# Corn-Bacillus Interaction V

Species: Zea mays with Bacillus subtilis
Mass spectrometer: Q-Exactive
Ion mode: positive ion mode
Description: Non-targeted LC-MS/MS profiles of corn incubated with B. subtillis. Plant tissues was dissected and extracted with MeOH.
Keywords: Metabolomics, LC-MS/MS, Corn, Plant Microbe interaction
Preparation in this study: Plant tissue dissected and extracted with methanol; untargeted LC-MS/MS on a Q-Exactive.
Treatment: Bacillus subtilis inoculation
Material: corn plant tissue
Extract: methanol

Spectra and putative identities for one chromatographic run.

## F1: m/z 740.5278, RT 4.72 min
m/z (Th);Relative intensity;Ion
79.0550;9;C6H7+
81.0700;48;C6H9+
83.0864;10;C6H11+
93.0700;12;C7H9+
95.0855;32;C7H11+
107.0866;11;C8H11+
109.1011;16;C8H13+
121.1025;11;
123.1181;9;
133.1025;8;
551.5044;13;C35H67O4+
599.5032;100;C39H67O4+
600.5064;48;
601.5234;8;C39H69O4+
-> Ion C41H75NO8P+, likely [M+H]+ of C41H74NO8P; structure open. Confidence 0.97.

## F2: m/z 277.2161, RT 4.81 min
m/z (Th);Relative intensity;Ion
81.0700;97;C6H9+
85.1013;34;C6H13+
93.0699;25;C7H9+
95.0855;100;C7H11+
99.0805;30;C6H11O+
107.0855;23;C8H11+
109.1012;41;C8H13+
113.0960;36;C7H13O+
121.1012;19;C9H13+
123.1168;20;C9H15+
133.1011;25;C10H13+
135.1167;22;C10H15+
147.1169;25;C11H15+
261.2210;19;
-> The ion is C18H29O2+. Confidence 1.00.

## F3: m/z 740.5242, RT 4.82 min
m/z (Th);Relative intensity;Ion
81.0700;48;C6H9+
83.0858;12;C6H11+
93.0699;16;C7H9+
95.0855;34;C7H11+
107.0856;10;C8H11+
109.1013;20;C8H13+
121.1023;7;C9H13+
123.1170;14;C9H15+
147.0459;8;
263.2413;8;
551.5006;13;C35H67O4+
599.5031;100;C39H67O4+
600.5060;49;
601.5192;8;C39H69O4+
-> Level 3: PE 36:4 | C41H74NO8P | [M+H]+.

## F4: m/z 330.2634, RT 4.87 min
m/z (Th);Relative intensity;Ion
79.0544;38;C6H7+
81.0700;100;C6H9+
83.0856;35;C6H11+
93.0699;66;C7H9+
95.0855;74;C7H11+
107.0855;48;C8H11+
109.1012;78;C8H13+
119.0855;31;C9H11+
121.1011;40;C9H13+
135.1167;31;C10H15+
139.1116;35;C9H15O+
155.1064;32;C9H15O2+
173.1175;64;C9H17O3+
277.2159;64;C18H29O2+
-> Ion C18H36NO4+, likely [M+NH4]+ of C18H32O4; structure open. Confidence 0.95.

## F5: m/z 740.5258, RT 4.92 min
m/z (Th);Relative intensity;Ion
81.0700;51;C6H9+
83.0855;11;C6H11+
93.0699;15;C7H9+
95.0855;43;C7H11+
107.0856;12;C8H11+
109.1012;18;C8H13+
121.1011;10;C9H13+
123.1167;13;C9H15+
133.1012;9;C10H13+
147.0461;9;
306.2784;9;C20H36NO+
551.5015;13;C35H67O4+
599.5027;100;C39H67O4+
600.5062;51;
-> Lipid: PE 36:4 (C41H74NO8P, [M+H]+).

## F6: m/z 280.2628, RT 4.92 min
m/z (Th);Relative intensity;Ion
79.0544;6;C6H7+
81.0700;18;C6H9+
83.0855;12;C6H11+
93.0700;8;C7H9+
95.0855;20;C7H11+
97.1013;7;C7H13+
107.0865;5;C8H11+
109.1012;12;C8H13+
121.1025;6;
133.0664;9;
133.1025;5;
250.2523;8;C17H32N+
262.2529;7;C18H32N+
280.2628;100;C18H34NO+ (precursor)
-> The ion is C18H34NO+. Confidence 0.99.

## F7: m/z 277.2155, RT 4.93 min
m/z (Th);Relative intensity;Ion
79.0544;21;C6H7+
81.0700;38;C6H9+
91.0542;17;C7H7+
93.0699;45;C7H9+
95.0855;40;C7H11+
107.0855;33;C8H11+
109.1013;21;C8H13+
121.1011;26;C9H13+
133.1011;16;C10H13+
135.1168;34;C10H15+
149.0238;15;
149.1325;18;C11H17+
161.1326;15;C12H17+
277.2155;100;C18H29O2+ (precursor)
-> The ion is C18H29O2+. Confidence 1.00.

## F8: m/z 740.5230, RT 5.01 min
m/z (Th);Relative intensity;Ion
79.0545;10;C6H7+
81.0700;47;C6H9+
83.0856;9;C6H11+
93.0699;16;C7H9+
95.0855;39;C7H11+
107.0855;9;C8H11+
109.1012;17;C8H13+
121.1012;10;C9H13+
123.1168;13;C9H15+
263.2365;8;C18H31O+
551.5021;15;C35H67O4+
599.5031;100;C39H67O4+
600.5063;52;
601.5102;10;
-> Fragments are those of a phosphatidylethanolamine. Mass fits PE 36:4, C41H74NO8P, as [M+H]+.

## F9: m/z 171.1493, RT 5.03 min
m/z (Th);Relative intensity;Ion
83.0857;16;C6H11+
88.9534;4;
89.0709;85;C3H9N2O+
90.0750;3;
122.0206;5;
148.9787;4;
150.0141;8;
171.1491;100;C9H19N2O+ (precursor)
-> Ion C9H19N2O+, likely [M+H]+ of C9H18N2O; structure open. Confidence 0.91.
Possible structures for C9H18N2O [M+H]+ (probability): 2-amino-N-cyclohexylpropanamide, CC(N)C(=O)NC1CCCCC1 (0.08); 2-(methylamino)-N-(1-methylcyclopentyl)acetamide, CNCC(=O)NC1(C)CCCC1 (0.04); 1-Cyclohexyl-3-ethylurea, CCNC(=O)NC1CCCCC1 (0.04); not listed (0.84)

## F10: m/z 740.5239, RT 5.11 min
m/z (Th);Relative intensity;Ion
79.0543;10;C6H7+
81.0700;51;C6H9+
83.0856;10;C6H11+
93.0699;15;C7H9+
95.0855;43;C7H11+
107.0855;10;C8H11+
109.1012;22;C8H13+
121.1011;11;C9H13+
123.1168;13;C9H15+
133.1012;10;C10H13+
551.5032;14;C35H67O4+
599.5032;100;C39H67O4+
600.5065;50;
601.5097;9;
-> phosphatidylethanolamine; PE 36:4; C41H74NO8P; [M+H]+.

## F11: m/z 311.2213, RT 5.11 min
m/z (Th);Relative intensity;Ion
81.0700;16;C6H9+
95.0856;13;C7H11+
107.0855;20;C8H11+
109.1013;11;C8H13+
111.0440;10;C6H7O2+
137.0597;98;C8H9O2+
175.1480;8;C13H19+
185.1322;10;
203.1431;16;
213.1273;12;C15H17O+
249.1482;57;C15H21O3+
267.1586;96;C15H23O4+
293.2104;100;C18H29O3+
294.2138;25;
-> The ion is C18H31O4+. Confidence 1.00.

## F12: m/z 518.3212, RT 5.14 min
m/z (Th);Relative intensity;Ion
86.0964;14;C5H12N+
104.1069;100;C5H14NO+
105.1102;6;
146.9817;18;C2H5NaO4P+
184.0732;11;
313.2727;9;C19H37O3+
459.2477;48;C21H41NaO7P+
460.2513;15;
518.3210;13;C24H50NNaO7P+ (precursor)
-> [M+Na]+ of LPC 16:0, C24H50NO7P; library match, given at the level the spectrum supports.
